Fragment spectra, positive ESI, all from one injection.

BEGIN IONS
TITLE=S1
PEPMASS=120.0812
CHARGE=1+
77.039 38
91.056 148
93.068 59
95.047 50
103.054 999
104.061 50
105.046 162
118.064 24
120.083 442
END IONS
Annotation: The ion is C8H10N+. Estimated probability 1.00. Eluted at 0.8 min.
Annotated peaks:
- 103.054 C8H7+ loss of NH3
- 91.056 C7H7+ loss of CH3N

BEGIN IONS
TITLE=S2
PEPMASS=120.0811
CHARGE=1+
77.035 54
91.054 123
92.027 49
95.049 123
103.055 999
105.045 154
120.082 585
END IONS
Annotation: The ion is C8H10N+. Estimated probability 1.00. Eluted at 0.9 min.
Annotated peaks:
- 120.082 precursor
- 103.055 C8H7+ loss of NH3
- 91.054 C7H7+ loss of CH3N

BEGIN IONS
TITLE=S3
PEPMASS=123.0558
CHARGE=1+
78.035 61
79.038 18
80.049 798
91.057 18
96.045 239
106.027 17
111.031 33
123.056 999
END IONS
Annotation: [M+H]+ of C6H6N2O: Nicotinamide, NC(=O)c1cccnc1. Likely class: Pyridines and derivatives. Estimated probability 0.90. Eluted at 1.0 min.
Structure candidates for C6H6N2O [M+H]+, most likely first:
- 0.90 Nicotinamide, NC(=O)c1cccnc1
- 0.10 not listed
Annotated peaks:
- 123.056 precursor
- 96.045 C5H6NO+ loss of HCN
- 80.049 C5H6N+ loss of HNCO
- 78.035 C5H4N+ loss of CH3NO

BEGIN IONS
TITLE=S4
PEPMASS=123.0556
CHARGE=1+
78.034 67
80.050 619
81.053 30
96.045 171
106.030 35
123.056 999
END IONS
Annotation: [M+H]+ of C6H6N2O: Nicotinamide, NC(=O)c1cccnc1. Likely class: Pyridines and derivatives. Estimated probability 0.91. Eluted at 1.2 min.
Structure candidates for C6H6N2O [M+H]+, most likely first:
- 0.91 Nicotinamide, NC(=O)c1cccnc1
- 0.09 not listed
Annotated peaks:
- 123.056 precursor
- 106.030 C6H4NO+ loss of NH3
- 96.045 C5H6NO+ loss of HCN
- 80.050 C5H6N+ loss of HNCO
- 78.034 C5H4N+ loss of CH3NO

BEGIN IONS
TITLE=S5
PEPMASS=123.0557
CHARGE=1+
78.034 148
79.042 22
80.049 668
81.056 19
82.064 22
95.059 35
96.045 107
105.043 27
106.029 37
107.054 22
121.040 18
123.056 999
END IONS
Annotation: [M+H]+ of C6H6N2O: Nicotinamide, NC(=O)c1cccnc1. Likely class: Pyridines and derivatives. Estimated probability 0.90. Eluted at 1.2 min.
Structure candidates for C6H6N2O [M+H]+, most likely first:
- 0.90 Nicotinamide, NC(=O)c1cccnc1
- 0.10 not listed
Annotated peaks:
- 123.056 precursor
- 106.029 C6H4NO+ loss of NH3
- 105.043 C6H5N2+ loss of H2O
- 96.045 C5H6NO+ loss of HCN
- 80.049 C5H6N+ loss of HNCO
- 78.034 C5H4N+ loss of CH3NO

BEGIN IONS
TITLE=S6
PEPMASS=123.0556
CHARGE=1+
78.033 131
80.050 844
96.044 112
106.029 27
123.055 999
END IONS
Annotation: [M+H]+ of C6H6N2O: Nicotinamide, NC(=O)c1cccnc1. Likely class: Pyridines and derivatives. Estimated probability 0.90. Eluted at 1.3 min.
Structure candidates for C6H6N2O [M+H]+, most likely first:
- 0.90 Nicotinamide, NC(=O)c1cccnc1
- 0.10 not listed
Annotated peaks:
- 123.055 precursor
- 96.044 C5H6NO+ loss of HCN
- 80.050 C5H6N+ loss of HNCO
- 78.033 C5H4N+ loss of CH3NO

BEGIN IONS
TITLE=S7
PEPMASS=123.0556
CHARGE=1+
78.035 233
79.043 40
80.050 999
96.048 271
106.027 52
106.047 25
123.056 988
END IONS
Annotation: [M+H]+ of C6H6N2O: Nicotinamide, NC(=O)c1cccnc1. Likely class: Pyridines and derivatives. Estimated probability 0.90. Eluted at 1.3 min.
Structure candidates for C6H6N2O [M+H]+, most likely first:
- 0.90 Nicotinamide, NC(=O)c1cccnc1
- 0.10 not listed
Annotated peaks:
- 123.056 precursor
- 80.050 C5H6N+ loss of HNCO
- 78.035 C5H4N+ loss of CH3NO

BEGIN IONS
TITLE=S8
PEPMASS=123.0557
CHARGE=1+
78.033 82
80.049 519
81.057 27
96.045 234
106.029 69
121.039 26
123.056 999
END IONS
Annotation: [M+H]+ of C6H6N2O: Nicotinamide, NC(=O)c1cccnc1. Estimated probability 0.90. Eluted at 1.3 min.
Structure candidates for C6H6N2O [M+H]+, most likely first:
- 0.90 Nicotinamide, NC(=O)c1cccnc1
- 0.10 not listed
Annotated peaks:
- 123.056 precursor
- 106.029 C6H4NO+ loss of NH3
- 96.045 C5H6NO+ loss of HCN
- 80.049 C5H6N+ loss of HNCO
- 78.033 C5H4N+ loss of CH3NO

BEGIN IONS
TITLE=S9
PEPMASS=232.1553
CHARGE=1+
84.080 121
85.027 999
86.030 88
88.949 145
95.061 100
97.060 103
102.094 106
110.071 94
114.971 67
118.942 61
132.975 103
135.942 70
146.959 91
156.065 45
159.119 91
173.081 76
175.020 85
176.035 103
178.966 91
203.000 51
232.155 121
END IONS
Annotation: The ion is C11H22NO4+. Estimated probability 0.93. Eluted at 1.7 min.
Annotated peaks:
- 232.155 precursor
- 173.081 C8H13O4+ loss of C3H9N
- 85.027 C4H5O2+
- 84.080 C5H10N+

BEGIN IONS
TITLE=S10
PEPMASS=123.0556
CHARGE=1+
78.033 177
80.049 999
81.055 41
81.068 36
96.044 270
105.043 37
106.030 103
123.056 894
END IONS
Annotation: [M+H]+ of C6H6N2O: Nicotinamide, NC(=O)c1cccnc1. Likely class: Pyridines and derivatives. Estimated probability 0.91. Eluted at 1.7 min.
Structure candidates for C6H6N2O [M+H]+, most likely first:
- 0.91 Nicotinamide, NC(=O)c1cccnc1
- 0.09 not listed
Annotated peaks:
- 123.056 precursor
- 106.030 C6H4NO+ loss of NH3
- 96.044 C5H6NO+ loss of HCN
- 80.049 C5H6N+ loss of HNCO
- 78.033 C5H4N+ loss of CH3NO

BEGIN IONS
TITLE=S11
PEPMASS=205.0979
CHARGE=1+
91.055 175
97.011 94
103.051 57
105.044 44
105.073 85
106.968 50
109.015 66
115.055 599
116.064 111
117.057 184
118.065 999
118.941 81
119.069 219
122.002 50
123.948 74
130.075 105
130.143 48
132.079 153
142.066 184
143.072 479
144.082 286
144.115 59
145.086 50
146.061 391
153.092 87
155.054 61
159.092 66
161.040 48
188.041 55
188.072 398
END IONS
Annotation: Ion C11H13N2O2+, likely [M+H]+ of C11H12N2O2; structure open. Likely class: Indoles and derivatives. Estimated probability 0.82. Eluted at 1.9 min.
Structure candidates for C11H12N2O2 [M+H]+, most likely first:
- 0.15 Tryptophan, NC(Cc1c[nH]c2ccccc12)C(=O)O
- 0.85 not listed
Annotated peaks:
- 188.072 C11H10NO2+ loss of NH3
- 159.092 C10H11N2+ loss of CH2O2
- 146.061 C9H8NO+ loss of C2H5NO
- 144.082 C10H10N+ loss of CH3NO2
- 142.066 C10H8N+ loss of CH5NO2
- 118.065 C8H8N+ loss of C3H5NO2
- 115.055 C9H7+ loss of C2H6N2O2
- 105.044 C6H5N2+
- 103.051 C3H7N2O2+
- 91.055 C7H7+

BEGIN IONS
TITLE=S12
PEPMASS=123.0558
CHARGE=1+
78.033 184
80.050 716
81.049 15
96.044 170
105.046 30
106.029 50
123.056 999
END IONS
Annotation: [M+H]+ of C6H6N2O: Nicotinamide, NC(=O)c1cccnc1. Likely class: Pyridines and derivatives. Estimated probability 0.91. Eluted at 2.0 min.
Structure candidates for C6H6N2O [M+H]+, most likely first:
- 0.91 Nicotinamide, NC(=O)c1cccnc1
- 0.09 not listed
Annotated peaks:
- 123.056 precursor
- 106.029 C6H4NO+ loss of NH3
- 105.046 C6H5N2+ loss of H2O
- 96.044 C5H6NO+ loss of HCN
- 80.050 C5H6N+ loss of HNCO
- 78.033 C5H4N+ loss of CH3NO

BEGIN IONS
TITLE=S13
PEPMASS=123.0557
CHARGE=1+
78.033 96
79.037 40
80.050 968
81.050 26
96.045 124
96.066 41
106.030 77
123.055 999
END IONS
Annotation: [M+H]+ of C6H6N2O: Nicotinamide, NC(=O)c1cccnc1. Likely class: Pyridines and derivatives. Estimated probability 0.90. Eluted at 2.0 min.
Structure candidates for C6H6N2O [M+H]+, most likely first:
- 0.90 Nicotinamide, NC(=O)c1cccnc1
- 0.10 not listed
Annotated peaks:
- 123.055 precursor
- 106.030 C6H4NO+ loss of NH3
- 96.045 C5H6NO+ loss of HCN
- 80.050 C5H6N+ loss of HNCO
- 78.033 C5H4N+ loss of CH3NO

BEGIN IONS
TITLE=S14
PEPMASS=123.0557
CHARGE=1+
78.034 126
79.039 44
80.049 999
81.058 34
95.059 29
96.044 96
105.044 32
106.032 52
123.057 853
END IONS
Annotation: [M+H]+ of C6H6N2O: Nicotinamide, NC(=O)c1cccnc1. Likely class: Pyridines and derivatives. Estimated probability 0.90. Eluted at 2.1 min.
Structure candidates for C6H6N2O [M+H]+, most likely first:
- 0.90 Nicotinamide, NC(=O)c1cccnc1
- 0.10 not listed
Annotated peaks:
- 123.057 precursor
- 96.044 C5H6NO+ loss of HCN
- 80.049 C5H6N+ loss of HNCO
- 78.034 C5H4N+ loss of CH3NO

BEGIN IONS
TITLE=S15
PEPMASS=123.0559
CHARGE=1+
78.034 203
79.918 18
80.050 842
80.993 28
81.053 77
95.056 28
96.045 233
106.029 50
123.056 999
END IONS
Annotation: [M+H]+ of C6H6N2O: Nicotinamide, NC(=O)c1cccnc1. Likely class: Pyridines and derivatives. Estimated probability 0.90. Eluted at 2.2 min.
Structure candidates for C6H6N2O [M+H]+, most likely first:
- 0.90 Nicotinamide, NC(=O)c1cccnc1
- 0.10 not listed
Annotated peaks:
- 123.056 precursor
- 106.029 C6H4NO+ loss of NH3
- 96.045 C5H6NO+ loss of HCN
- 80.050 C5H6N+ loss of HNCO
- 78.034 C5H4N+ loss of CH3NO

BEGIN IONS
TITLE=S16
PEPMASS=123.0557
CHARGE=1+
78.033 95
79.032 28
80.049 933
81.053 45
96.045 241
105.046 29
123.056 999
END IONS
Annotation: [M+H]+ of C6H6N2O: Nicotinamide, NC(=O)c1cccnc1. Likely class: Pyridines and derivatives. Estimated probability 0.90. Eluted at 2.2 min.
Structure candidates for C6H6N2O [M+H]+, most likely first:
- 0.90 Nicotinamide, NC(=O)c1cccnc1
- 0.10 not listed
Annotated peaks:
- 123.056 precursor
- 96.045 C5H6NO+ loss of HCN
- 80.049 C5H6N+ loss of HNCO
- 78.033 C5H4N+ loss of CH3NO

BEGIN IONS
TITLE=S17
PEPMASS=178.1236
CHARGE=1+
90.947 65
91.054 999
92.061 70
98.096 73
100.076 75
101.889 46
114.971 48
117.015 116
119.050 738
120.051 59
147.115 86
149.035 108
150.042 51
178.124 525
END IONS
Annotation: The ion is C11H16NO+. Estimated probability 0.99. Eluted at 2.3 min.
Structure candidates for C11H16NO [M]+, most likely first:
- 0.34 (2-formylphenyl)methyl-trimethylazanium, C[N+](C)(C)Cc1ccccc1C=O
- 0.25 (4-formylphenyl)methyl-trimethylazanium, C[N+](C)(C)Cc1ccc(C=O)cc1
- 0.05 trimethyl-(2-oxo-1-phenylethyl)azanium, C[N+](C)(C)C(C=O)c1ccccc1
- 0.05 trimethyl(phenacyl)azanium, C[N+](C)(C)CC(=O)c1ccccc1
- 0.31 not listed
Annotated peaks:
- 178.124 precursor
- 119.050 C8H7O+ loss of C3H9N
- 100.076 C5H10NO+ loss of C6H6
- 98.096 C6H12N+ loss of C5H4O
- 91.054 C7H7+ loss of C4H9NO

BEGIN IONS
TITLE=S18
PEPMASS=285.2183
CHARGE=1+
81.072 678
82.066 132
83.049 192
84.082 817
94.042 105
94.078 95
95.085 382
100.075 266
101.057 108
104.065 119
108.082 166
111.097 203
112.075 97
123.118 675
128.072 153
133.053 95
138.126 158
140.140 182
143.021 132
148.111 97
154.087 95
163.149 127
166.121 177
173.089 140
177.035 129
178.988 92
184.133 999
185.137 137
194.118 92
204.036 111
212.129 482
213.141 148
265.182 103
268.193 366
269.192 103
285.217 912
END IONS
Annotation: Best ion formula, uncertain: C15H29N2O3+. Estimated probability 0.53. Eluted at 2.4 min.
Annotated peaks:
- 285.217 precursor
- 268.193 C15H26NO3+ loss of NH3
- 212.129 C11H18NO3+ loss of C4H11N
- 184.133 C10H18NO2+
- 166.121 C10H16NO+
- 163.149 C12H19+
- 154.087 C8H12NO2+
- 148.111 C10H14N+
- 128.072 C6H10NO2+
- 123.118 C9H15+
- 112.075 C6H10NO+
- 108.082 C7H10N+
- 100.075 C5H10NO+
- 95.085 C7H11+
- 84.082 C5H10N+
- 83.049 C5H7O+
- 82.066 C5H8N+
- 81.072 C6H9+

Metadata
Organism or sample type: Mus musculus
MS platform: maXis
Preparation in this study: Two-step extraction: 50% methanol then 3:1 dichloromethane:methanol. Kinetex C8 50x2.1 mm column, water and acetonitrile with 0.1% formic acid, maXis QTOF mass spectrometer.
Run details: health: acute Trypanosoma cruzi infection (Chagas disease); material: heart tissue
Study: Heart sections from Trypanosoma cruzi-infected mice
